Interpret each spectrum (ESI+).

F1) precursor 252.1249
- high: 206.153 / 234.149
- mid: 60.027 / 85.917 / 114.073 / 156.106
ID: Unassigned. Eluted at 3.0 min.

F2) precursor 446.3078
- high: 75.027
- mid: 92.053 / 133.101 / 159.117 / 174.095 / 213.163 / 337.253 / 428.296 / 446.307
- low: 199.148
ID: Best ion formula, uncertain: C27H44NO2S+. Eluted at 4.6 min.
Chance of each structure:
CSCCNC(=O)CCC(C)C1CCC2C3C(O)C(O)C4CC(O)CCC4(C)C3CCC12C as [M+H-2H2O]+: 17%
CSCCNC(=O)CCC(C)C1CCC2C3C(O)CC4CC(=O)CCC4(C)C3CCC12C as [M+H-H2O]+ (in silico): 6%
something else: 77%
Annotated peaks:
75.027 C3H7S+
92.053 C3H10NS+
133.101 C10H13+
159.117 C12H15+
174.095 C8H16NOS+
199.148 C15H19+
213.163 C16H21+
337.253 C24H33O+ (loss of C3H11NOS)
446.307 C27H44NO2S+ precursor

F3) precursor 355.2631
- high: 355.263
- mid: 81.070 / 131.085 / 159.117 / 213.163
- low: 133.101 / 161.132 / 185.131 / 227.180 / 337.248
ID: The ion is C24H35O2+. Eluted at 4.1 min.
Chance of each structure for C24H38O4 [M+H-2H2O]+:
3a,7k-chenodeoxy-cholic-acid, CC(CCC(=O)O)C1CCC2C3C(=O)CC4CC(O)CCC4(C)C3CCC12C: 18%
CC(CCC(=O)O)C1CCC2C3CC(=O)C4CC(O)CCC4(C)C3CCC12C: 6%
12alpha-hydroxy-3-oxo-5beta-cholan-24-oate, CC(CCC(=O)O)C1CCC2C3CCC4CC(=O)CCC4(C)C3CC(O)C12C: 5%
something else: 71%
Annotated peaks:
81.070 C6H9+
131.085 C10H11+
133.101 C10H13+
159.117 C12H15+ (loss of C12H20O2)
161.132 C12H17+ (loss of C12H18O2)
213.163 C16H21+ (loss of C8H14O2)
227.180 C17H23+ (loss of C7H12O2)
355.263 C24H35O2+ precursor

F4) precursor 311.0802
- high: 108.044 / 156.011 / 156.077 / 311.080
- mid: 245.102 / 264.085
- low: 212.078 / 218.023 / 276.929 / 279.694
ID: Sulfadimethoxine, C12H14N4O4S, [M+H]+, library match (level 2). SMILES COc1cc(NS(=O)(=O)c2ccc(N)cc2)nc(OC)n1 No standard was run, so an isomer is possible. Eluted at 3.8 min.
Annotated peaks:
108.044 C6H6NO+
156.011 C6H6NO2S+ (piece *S(=O)(=O)c1ccc(N)cc1)
156.077 C6H10N3O2+ (piece *Nc1cc(OC)nc(OC)n1)
218.023 C6H8N3O4S+ (piece *S(=O)(=O)Nc1cc(OC)nc(OC)n1)
245.102 C12H13N4O2+ (loss of H2O2S)
311.080 C12H15N4O4S+ precursor

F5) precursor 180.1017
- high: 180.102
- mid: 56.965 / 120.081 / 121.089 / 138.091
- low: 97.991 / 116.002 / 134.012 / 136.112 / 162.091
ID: The ion is C10H14NO2+. Eluted at 3.3 min.
Annotated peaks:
120.081 C8H10N+ (loss of C2H4O2)
121.089 C8H11N+•
136.112 C9H14N+ (loss of CO2)
138.091 C8H12NO+ (loss of C2H2O)
162.091 C10H12NO+ (loss of H2O)
180.102 C10H14NO2+ precursor

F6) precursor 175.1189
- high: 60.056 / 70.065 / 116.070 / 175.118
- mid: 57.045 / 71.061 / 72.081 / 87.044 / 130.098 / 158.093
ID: Neutral formula C6H14N4O2 ([M+H]+); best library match Arginine, SMILES N=C(N)NCCCC(N)C(=O)O. Stereochemistry is not determined. Eluted at 0.4 min.
Annotated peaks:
70.065 C4H8N+ (loss of C2H7N3O2)
72.081 C4H10N+ (loss of C2H5N3O2)
116.070 C5H10NO2+ (piece *CCCC(N)C(=O)O)
130.098 C5H12N3O+ (loss of CH3NO)
158.093 C6H12N3O2+ (loss of NH3)
175.118 C6H15N4O2+ precursor

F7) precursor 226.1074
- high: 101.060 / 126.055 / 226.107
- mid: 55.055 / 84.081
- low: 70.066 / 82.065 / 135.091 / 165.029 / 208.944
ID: C11H16NO4+; most likely C11H15NO4 as [M+H]+. No structure assigned. Eluted at 0.5 min.
Chance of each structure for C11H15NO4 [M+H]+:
5-(3-hydroxy-2-methyl-4-oxo-1-pyridinyl)pentanoic acid, Cc1c(O)c(=O)ccn1CCCCC(=O)O: 17%
Cc1cc(O)cc(=O)n1CCCCC(=O)O (in silico): 6%
something else: 77%
Annotated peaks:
55.055 C4H7+ (loss of C7H9NO4)
70.066 C4H8N+ (loss of C7H8O4)
82.065 C5H8N+ (loss of C6H8O4)
84.081 C5H10N+ (loss of C6H6O4)
101.060 C5H9O2+ (loss of C6H7NO2)
126.055 C6H8NO2+ (loss of C5H8O2)
226.107 C11H16NO4+ precursor

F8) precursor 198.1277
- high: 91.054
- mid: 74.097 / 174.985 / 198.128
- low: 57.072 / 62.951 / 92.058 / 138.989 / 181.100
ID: The ion is C14H16N+. Eluted at 3.0 min.
Annotated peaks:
91.054 C7H7+ (loss of C7H9N)
181.100 C14H13+ (loss of NH3)
198.128 C14H16N+ precursor

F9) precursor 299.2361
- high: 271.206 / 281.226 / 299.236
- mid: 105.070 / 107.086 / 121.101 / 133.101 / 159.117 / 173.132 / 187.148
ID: The ion is C21H31O+. Class: Steroids and steroid derivatives. Eluted at 4.6 min.
Annotated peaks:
105.070 C8H9+ (loss of C13H22O)
107.086 C8H11+ (loss of C13H20O)
121.101 C9H13+ (loss of C12H18O)
133.101 C10H13+ (loss of C11H18O)
159.117 C12H15+ (loss of C9H16O)
173.132 C13H17+ (loss of C8H14O)
187.148 C14H19+ (loss of C7H12O)
271.206 C19H27O+ (loss of C2H4)
281.226 C21H29+ (loss of H2O)
299.236 C21H31O+ precursor

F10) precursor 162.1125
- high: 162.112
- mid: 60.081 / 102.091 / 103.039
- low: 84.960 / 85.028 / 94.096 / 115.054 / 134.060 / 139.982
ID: The ion is C7H16NO3+. Eluted at 0.5 min.
Annotated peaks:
60.081 C3H10N+ (loss of C4H6O3)
85.028 C4H5O2+ (loss of C3H11NO)
102.091 C5H12NO+ (loss of C2H4O2)
103.039 C4H7O3+ (loss of C3H9N)
162.112 C7H16NO3+ precursor

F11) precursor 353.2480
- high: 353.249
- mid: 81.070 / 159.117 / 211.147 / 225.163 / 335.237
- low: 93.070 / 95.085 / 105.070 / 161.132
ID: The ion is C24H33O2+. Eluted at 4.2 min.
Annotated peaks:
81.070 C6H9+
93.070 C7H9+
95.085 C7H11+
105.070 C8H9+
159.117 C12H15+ (loss of C12H18O2)
161.132 C12H17+ (loss of C12H16O2)
211.147 C16H19+ (loss of C8H14O2)
225.163 C17H21+ (loss of C7H12O2)
335.237 C24H31O+ (loss of H2O)
353.249 C24H33O2+ precursor

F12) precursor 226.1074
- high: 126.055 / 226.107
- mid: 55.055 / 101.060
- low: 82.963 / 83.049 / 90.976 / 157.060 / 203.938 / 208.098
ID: Best ion formula, uncertain: C11H16NO4+. Eluted at 0.9 min.
Chance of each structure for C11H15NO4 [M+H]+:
5-(3-hydroxy-2-methyl-4-oxo-1-pyridinyl)pentanoic acid, Cc1c(O)c(=O)ccn1CCCCC(=O)O: 35%
something else: 65%
Annotated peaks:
55.055 C4H7+ (loss of C7H9NO4)
83.049 C5H7O+ (loss of C6H9NO3)
101.060 C5H9O2+ (loss of C6H7NO2)
126.055 C6H8NO2+ (loss of C5H8O2)
226.107 C11H16NO4+ precursor

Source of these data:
Species: Rattus
Mass spectrometer: Q Exactive
Study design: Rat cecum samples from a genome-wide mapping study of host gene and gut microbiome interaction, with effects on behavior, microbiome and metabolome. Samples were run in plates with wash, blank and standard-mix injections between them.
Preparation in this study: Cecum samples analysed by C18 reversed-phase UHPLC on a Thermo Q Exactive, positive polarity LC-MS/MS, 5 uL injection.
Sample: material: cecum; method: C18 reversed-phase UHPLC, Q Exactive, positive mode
Dataset: SEED - Rat Cecum
